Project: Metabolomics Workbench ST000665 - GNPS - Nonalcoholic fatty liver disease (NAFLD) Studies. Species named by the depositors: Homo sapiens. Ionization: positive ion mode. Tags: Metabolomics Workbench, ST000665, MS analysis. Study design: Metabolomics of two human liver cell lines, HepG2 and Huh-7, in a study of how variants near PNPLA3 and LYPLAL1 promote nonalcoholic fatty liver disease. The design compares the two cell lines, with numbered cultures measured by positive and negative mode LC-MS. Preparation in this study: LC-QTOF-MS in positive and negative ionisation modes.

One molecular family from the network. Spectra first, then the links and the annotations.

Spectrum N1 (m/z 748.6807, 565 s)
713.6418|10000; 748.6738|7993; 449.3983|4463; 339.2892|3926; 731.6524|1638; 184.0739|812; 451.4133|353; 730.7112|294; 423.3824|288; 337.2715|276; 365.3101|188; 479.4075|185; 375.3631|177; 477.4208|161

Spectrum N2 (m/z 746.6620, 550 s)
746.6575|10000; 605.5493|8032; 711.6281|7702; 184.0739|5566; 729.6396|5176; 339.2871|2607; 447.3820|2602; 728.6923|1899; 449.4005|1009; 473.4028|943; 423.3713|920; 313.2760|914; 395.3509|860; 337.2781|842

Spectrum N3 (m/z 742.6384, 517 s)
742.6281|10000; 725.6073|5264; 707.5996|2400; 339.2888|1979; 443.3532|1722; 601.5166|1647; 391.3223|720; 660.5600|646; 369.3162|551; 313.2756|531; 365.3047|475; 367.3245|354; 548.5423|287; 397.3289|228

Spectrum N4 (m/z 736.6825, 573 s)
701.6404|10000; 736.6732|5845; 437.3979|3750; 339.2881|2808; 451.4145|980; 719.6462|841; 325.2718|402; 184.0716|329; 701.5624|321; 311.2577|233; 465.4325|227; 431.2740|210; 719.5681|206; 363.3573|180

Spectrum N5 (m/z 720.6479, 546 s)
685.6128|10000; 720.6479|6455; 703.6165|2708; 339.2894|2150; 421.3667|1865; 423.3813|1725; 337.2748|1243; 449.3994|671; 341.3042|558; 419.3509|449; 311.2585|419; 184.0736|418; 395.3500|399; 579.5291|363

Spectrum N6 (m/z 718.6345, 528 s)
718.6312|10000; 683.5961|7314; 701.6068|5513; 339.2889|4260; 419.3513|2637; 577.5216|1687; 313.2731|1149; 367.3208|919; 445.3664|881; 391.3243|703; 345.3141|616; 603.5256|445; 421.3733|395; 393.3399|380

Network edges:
N1 = N5 +C2H4 (28.0328)
N1 = N4 +C (11.9982)
N5 = N6 +H2 (2.0134)
N2 = N5 +C2H2 (26.0142)
N3 = N6 +C2 (24.0039)

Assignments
N1: Main product ions: 713.6418 C47H85O4+, 449.3983 C29H53O3+. diacylglycerol; DG 18:1_26:2; C47H86O5; [M+NH4]+. Double-bond positions are not determined.
N5: Fragment formulas: 685.6128 C45H81O4+, 423.3813 C27H51O3+, 421.3667 C27H49O3+, 339.2894 C21H39O3+. Ion formula C45H86NO5+; adduct and structure open. Class: Glycerolipids.
N4: Fragments are those of a diacylglycerol. Mass fits DG 18:1_25:1, C46H86O5, as [M+NH4]+.
N6: Fragment formulas: 701.6068 C45H81O5+, 683.5961 C45H79O4+. diacylglycerol; DG 42:4; C45H80O5; [M+NH4]+. Sum composition; the individual chains are not resolved.
N2: [M+NH4]+ of DG 44:4, C47H84O5 (rule-based lipid annotation). Sum composition; the individual chains are not resolved.
N3: Tentative composition C47H84NO5+.
